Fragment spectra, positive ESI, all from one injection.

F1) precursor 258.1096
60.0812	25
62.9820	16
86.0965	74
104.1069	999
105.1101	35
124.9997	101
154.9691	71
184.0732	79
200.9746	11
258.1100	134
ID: Assigned ions: 124.9997 C2H6O4P+, 104.1069 C5H14NO+. Level 2: Glycero-3-phosphocholine | C8H21NO6P | [M]+ | C[N+](C)(C)CCOP(=O)(O)OCC(O)CO. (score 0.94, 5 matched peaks). Observed at 20 s.

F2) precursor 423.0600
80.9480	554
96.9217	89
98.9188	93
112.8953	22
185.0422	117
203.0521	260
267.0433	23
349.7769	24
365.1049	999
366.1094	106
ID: Not annotated. Observed at 20 s.

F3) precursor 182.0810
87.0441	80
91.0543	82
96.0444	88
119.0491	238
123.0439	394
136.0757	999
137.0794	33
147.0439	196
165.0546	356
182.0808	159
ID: Fragment formulas: 165.0546 C9H9O3+, 147.0439 C9H7O2+, 136.0757 C8H10NO+, 123.0439 C7H7O2+, 119.0491 C8H7O+, 91.0543 C7H7+. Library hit: Tyrosine; C9H11NO3; [M+H]+; OC(=O)C(N)Cc1ccc(O)cc1. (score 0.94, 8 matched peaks). Observed at 21 s.

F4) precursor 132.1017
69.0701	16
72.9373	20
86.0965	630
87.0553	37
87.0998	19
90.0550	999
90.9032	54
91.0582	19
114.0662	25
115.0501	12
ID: C6H14NO2+; most likely C6H13NO2 as [M+H]+. No structure assigned. Likely class: Carboxylic acids and derivatives. Confidence 0.98. Observed at 23 s.
Chance of each structure for C6H13NO2 [M+H]+: 2-(propan-2-ylamino)propanoic acid, CC(C)NC(C)C(=O)O 5%; Leucine, CC(C)CC(N)C(=O)O 5%; other 90%

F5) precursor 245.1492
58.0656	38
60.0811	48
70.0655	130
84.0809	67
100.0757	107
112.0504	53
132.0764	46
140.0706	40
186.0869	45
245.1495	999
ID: Peaks explained: 100.0757 C5H10NO+, 70.0655 C4H8N+. Composition C11H21N2O4+; not identified further. Likely class: Carboxylic acids and derivatives. Confidence 0.99. Observed at 23 s.

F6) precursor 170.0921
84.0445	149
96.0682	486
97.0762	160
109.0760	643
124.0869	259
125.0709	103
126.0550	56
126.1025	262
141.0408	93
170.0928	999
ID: Losses: CO2 (carbon dioxide) to 126.1025. Formula C7H11N3O2, ion [M+H]+. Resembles 3-methylhistidine (OC(=O)C(N)Cc1cncn1C) but not peak for peak; possibly an isomer. Alternative with the same formula: 1-Methyl-L-histidine (Cn1cnc(CC(N)C(=O)O)c1). (Organic acids and derivatives / Carboxylic acids and derivatives). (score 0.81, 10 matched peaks). Observed at 23 s.

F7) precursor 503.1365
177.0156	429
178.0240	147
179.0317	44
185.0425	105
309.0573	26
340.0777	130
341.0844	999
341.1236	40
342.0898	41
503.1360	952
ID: Main product ions: 341.0844 C13H18NaO9+, 185.0425 C6H10NaO5+, 177.0156 C7H6NaO4+. C19H28NaO14+; most likely C19H28O14 as [M+Na]+. No structure assigned. Likely class: Organooxygen compounds. Confidence 0.99. Observed at 24 s.
Chance of each structure for C19H28O14 [M+Na]+: COc1cc(O)cc(OC2OC(CO)C(O)C(O)C2O)c1OC1OC(CO)C(O)C(O)C1O (in silico) 11%; COc1c(OC2OC(CO)C(O)C(O)C2O)ccc(OC2OC(CO)C(O)C(O)C2O)c1O (in silico) 4%; COc1cc(OC2OC(CO)C(O)C(O)C2O)cc(O)c1OC1OC(CO)C(O)C(O)C1O (in silico) 4%; other 81%

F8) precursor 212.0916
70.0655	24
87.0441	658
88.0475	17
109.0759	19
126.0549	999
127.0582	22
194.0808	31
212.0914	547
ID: C10H14NO4+; most likely C10H13NO4 as [M+H]+. No structure assigned. Confidence 0.91. Observed at 25 s.
Chance of each structure for C10H13NO4 [M+H]+: 4-(3-hydroxy-2-methyl-4-oxo-1-pyridinyl)butanoic acid, Cc1c(O)c(=O)ccn1CCCC(=O)O 12%; 4-[5-hydroxy-2-(hydroxymethyl)pyridin-1-ium-1-yl]butanoate, O=C([O-])CCC[n+]1cc(O)ccc1CO 4%; other 84%

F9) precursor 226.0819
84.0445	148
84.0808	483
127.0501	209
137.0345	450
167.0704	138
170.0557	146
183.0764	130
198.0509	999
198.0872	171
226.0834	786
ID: Assigned ions: 198.0872 C8H12N3O3+, 198.0509 C7H8N3O4+, 137.0345 C6H5N2O2+, 127.0501 C5H7N2O2+, 84.0808 C5H10N+, 84.0445 C4H6NO+. Composition C9H12N3O4+; not identified further. Confidence 0.98. Observed at 26 s.

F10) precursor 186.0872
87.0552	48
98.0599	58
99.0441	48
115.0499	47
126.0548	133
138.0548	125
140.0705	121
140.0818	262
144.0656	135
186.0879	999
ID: Best ion formula, uncertain: C7H12N3O3+. Confidence 0.78. Observed at 27 s.

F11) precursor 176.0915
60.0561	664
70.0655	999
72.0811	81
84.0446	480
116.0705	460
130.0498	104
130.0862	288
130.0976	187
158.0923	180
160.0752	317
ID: C7H14NO4+; most likely C7H13NO4 as [M+H]+. No structure assigned. Confidence 0.92. Observed at 28 s.

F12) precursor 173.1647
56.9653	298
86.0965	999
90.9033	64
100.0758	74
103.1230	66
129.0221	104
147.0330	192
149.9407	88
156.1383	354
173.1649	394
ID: C9H21N2O+; most likely C9H20N2O as [M+H]+. No structure assigned. Likely class: Carboximidic acids and derivatives. Confidence 0.95. Observed at 28 s.
Chance of each structure for C9H20N2O [M+H]+: N-(5-aminopentyl)butanamide, CCCC(=O)NCCCCCN (in silico) 11%; N-(5-aminopentyl)-2-methylpropanamide, CC(C)C(=O)NCCCCCN 5%; other 84%

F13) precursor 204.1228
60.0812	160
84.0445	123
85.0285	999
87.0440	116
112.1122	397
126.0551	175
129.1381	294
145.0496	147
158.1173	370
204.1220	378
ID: Composition C9H18NO4+; not identified further. Confidence 1.00. Observed at 30 s.

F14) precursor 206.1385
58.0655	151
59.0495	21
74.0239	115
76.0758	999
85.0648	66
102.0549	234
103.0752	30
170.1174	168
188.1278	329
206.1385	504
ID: Assigned ions: 188.1278 C9H18NO3+, 102.0549 C4H8NO2+, 76.0758 C3H10NO+. [M+H]+, C9H19NO4, CC(C)(CO)C(O)C(=O)NCCCO, Dexpanthenol [level 2]. Belongs to Fatty Acyls. Observed at 34 s.

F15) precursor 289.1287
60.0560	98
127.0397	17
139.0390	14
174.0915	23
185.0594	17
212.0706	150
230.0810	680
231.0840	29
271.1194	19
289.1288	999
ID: Best ion formula, uncertain: C14H17N4O3+. Confidence 0.63. Observed at 36 s.

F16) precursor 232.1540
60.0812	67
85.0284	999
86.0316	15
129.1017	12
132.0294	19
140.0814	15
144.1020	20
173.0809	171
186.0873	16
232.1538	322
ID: Fragments are those of a acylcarnitine. Mass fits CAR 4:0, C11H21NO4, as [M+H]+. Observed at 36 s.

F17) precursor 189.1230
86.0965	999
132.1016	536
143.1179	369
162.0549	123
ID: C8H17N2O3+; most likely C8H16N2O3 as [M+H]+. No structure assigned. Likely class: Carboxylic acids and derivatives. Confidence 0.97. Observed at 36 s.
Chance of each structure for C8H16N2O3 [M+H]+: Gly-Ile, CCC(C)C(NC(=O)CN)C(=O)O 16%; Gly-Leu, CC(C)CC(NC(=O)CN)C(=O)O 12%; other 72%

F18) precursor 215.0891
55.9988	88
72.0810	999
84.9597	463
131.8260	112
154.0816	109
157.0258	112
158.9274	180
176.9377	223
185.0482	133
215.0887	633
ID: No confident match or formula. Observed at 37 s.

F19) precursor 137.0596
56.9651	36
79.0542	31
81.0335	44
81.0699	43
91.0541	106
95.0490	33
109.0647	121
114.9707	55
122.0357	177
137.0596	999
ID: Composition C8H9O2+; not identified further. Confidence 1.00. Observed at 44 s.

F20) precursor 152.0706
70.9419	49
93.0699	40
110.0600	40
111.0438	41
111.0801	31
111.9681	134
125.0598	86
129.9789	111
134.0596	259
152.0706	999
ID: Composition C8H10NO2+; not identified further. Confidence 1.00. Observed at 49 s.

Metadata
Source: Homo sapiens
MS platform: Q Exactive
Material: stool
Method: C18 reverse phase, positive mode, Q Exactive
Treatment: sleep restriction/sleep loss
Time: visit 1
Extract: ethanol-water (9:1)
Study: ONR Primary - Stool
